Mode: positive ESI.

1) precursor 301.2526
{57.0698, 0.09} [C4H9+] {71.0855, 0.06} [C5H11+] {85.1008, 0.06} [C6H13+] {95.0853, 0.06} [C7H11+] {105.0695, 0.07} [C8H9+] {119.0852, 0.19} [C9H11+] {133.1013, 0.07} [C10H13+] {157.1008, 0.10} [C12H13+] {175.1111, 0.24} [C12H15O+] {301.2523, 1.00} [precursor]
Assignment: Ion formula C21H33O+; adduct and structure open. It comes off at 20.4 min.

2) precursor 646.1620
{69.0696, 0.50} [C5H9+] {74.0238, 0.11} {83.0852, 0.26} [C6H11+] {142.1584, 0.23} {168.1375, 0.12} [C10H18NO+] {186.1477, 0.11} [C10H20NO2+] {336.2122, 0.06} {490.0457, 1.00} [C17H16NO16+] {534.0353, 0.25} [C18H16NO18+] {646.1602, 0.15} [precursor]
Assignment: Precursor ion composition C26H32NO18+; no structure assigned. It comes off at 20.2 min.

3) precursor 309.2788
{57.0334, 0.09} [C3H5O+] {57.0698, 0.11} [C4H9+] {59.0491, 1.00} [C3H7O+] {81.0697, 0.14} [C6H9+] {83.0856, 0.13} [C6H11+] {95.0852, 0.13} [C7H11+] {109.1009, 0.13} [C8H13+] {117.0911, 0.07} [C6H13O2+] {123.0238, 0.18} {123.1165, 0.08} [C9H15+]
Assignment: Ion formula C20H37O2+; adduct and structure open. It comes off at 20.4 min.

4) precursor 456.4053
{78.0549, 0.04} [C2H8NO2+] {100.0756, 0.06} [C5H10NO+] {118.0861, 0.04} [C5H12NO2+] {142.1225, 1.00} [C8H16NO+] {174.1486, 0.62} [C9H20NO2+] {283.2629, 0.35} [C18H35O2+] {356.3155, 0.06} [C21H42NO3+] {456.4040, 0.12} [precursor]
Assignment: Tentative composition C27H54NO4+. It comes off at 20.4 min.

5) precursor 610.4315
{111.1170, 0.04} [C8H15+] {141.0184, 0.08} [C6H5O4+] {151.0753, 1.00} [C9H11O2+] {152.0787, 0.33} {175.0753, 0.07} [C11H11O2+] {417.3725, 0.06} [C28H49O2+] {418.3758, 0.26} {483.3778, 0.11}
Assignment: C34H60NO8+; most likely C34H56O8 as [M+NH4]+. No structure assigned. Likely class: Prenol lipids. It comes off at 20.1 min.
Chance of each structure for C34H56O8 [M+NH4]+: 11% Cc1c(OC2OC(C(=O)O)C(O)C(O)C2O)cc2c(c1C)OC(C)(CCCC(C)CCCC(C)CCCC(C)C)CC2 (in silico); 89% none of these

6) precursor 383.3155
{57.0697, 1.00} [C4H9+] {67.0540, 0.26} [C5H7+] {71.0852, 0.90} [C5H11+] {81.0695, 0.53} [C6H9+] {83.0852, 0.40} [C6H11+] {85.1008, 0.63} [C6H13+] {95.0851, 0.88} [C7H11+] {96.0885, 0.38} {97.1007, 0.50} [C7H13+] {109.1007, 0.48} [C8H13+]
Assignment: Ion formula C23H43O4+; adduct and structure open. Likely class: Glycerolipids. Possibly formed in the source. It comes off at 20.4 min.

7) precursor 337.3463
{57.0698, 0.16} [C4H9+] {69.0698, 0.19} [C5H9+] {71.0854, 0.17} [C5H11+] {81.0697, 1.00} [C6H9+] {83.0853, 0.19} [C6H11+] {95.0854, 0.31} [C7H11+] {97.1010, 0.14} [C7H13+] {99.0800, 0.11} [C6H11O+] {109.1009, 0.26} [C8H13+] {123.1165, 0.13} [C9H15+]
Assignment: Ion formula C23H45O+; adduct and structure open. It comes off at 20.1 min.

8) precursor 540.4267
{89.0593, 0.04} {123.1162, 0.23} [C9H15+] {271.1530, 0.08} [C14H23O5+] {283.2620, 0.11} [C18H35O2+] {340.3205, 1.00} [C21H42NO2+] {540.4243, 0.28} [precursor]
Assignment: C31H58NO6+; most likely C31H57NO6 as [M+H]+. No structure assigned. Likely class: Fatty Acyls. It comes off at 20.2 min.
Chance of each structure for C31H57NO6 [M+H]+: 23% CCCCCCCCCCCCCCCC(=O)OCCN1C(C)(C)CC(OC(=O)CCC(=O)O)CC1(C)C (in silico); 77% none of these

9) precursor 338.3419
{57.0699, 0.79} [C4H9+] {69.0698, 0.87} [C5H9+] {71.0855, 0.55} [C5H11+] {81.0698, 0.52} [C6H9+] {83.0854, 1.00} [C6H11+] {84.0888, 0.65} {95.0854, 0.58} [C7H11+] {96.0888, 0.47} {97.1011, 0.87} [C7H13+] {98.1045, 0.69}
Assignment: Ion formula C22H44NO+; adduct and structure open. Possibly formed in the source. It comes off at 20.4 min.

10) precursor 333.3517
{67.0540, 0.12} [C5H7+] {69.0696, 0.07} [C5H9+] {81.0696, 0.37} [C6H9+] {83.0853, 0.07} [C6H11+] {95.0852, 1.00} [C7H11+] {97.1007, 0.08} [C7H13+] {109.1008, 0.51} [C8H13+] {123.1164, 0.19} [C9H15+] {137.1319, 0.06} [C10H17+] {333.3510, 0.10} [precursor]
Assignment: Ion formula C24H45+; adduct and structure open. It comes off at 20.4 min.

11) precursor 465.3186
{71.0853, 0.06} [C5H11+] {95.0853, 0.09} [C7H11+] {97.1010, 0.07} [C7H13+] {109.1008, 0.06} [C8H13+] {159.0647, 0.06} [C7H11O4+] {181.0468, 0.17} [C7H10NaO4+] {267.2679, 0.07} [C18H35O+] {383.3154, 0.93} [C23H43O4+] {405.2973, 0.36} [C23H42NaO4+] {465.3186, 1.00} [precursor]
Assignment: Tentative composition C25H46NaO6+. It comes off at 20.4 min.

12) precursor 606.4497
{86.0961, 0.06} [C5H12N+] {104.1067, 0.80} [C5H14NO+] {184.0731, 1.00} [C5H15NO4P+] {588.4416, 0.06} {606.4528, 0.20} [precursor]
Assignment: [M+H]+ of LPC 24:1, C32H64NO7P (rule-based lipid annotation). The chain is known only by its carbons and double bonds. It comes off at 20.1 min.

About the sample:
Organism or sample type: Homo sapiens
MS platform: Orbitrap Eclipse
This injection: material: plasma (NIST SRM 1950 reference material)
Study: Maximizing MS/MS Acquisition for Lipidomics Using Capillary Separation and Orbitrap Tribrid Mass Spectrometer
Keywords: lipidomics, nanoLC, tribrid instrument
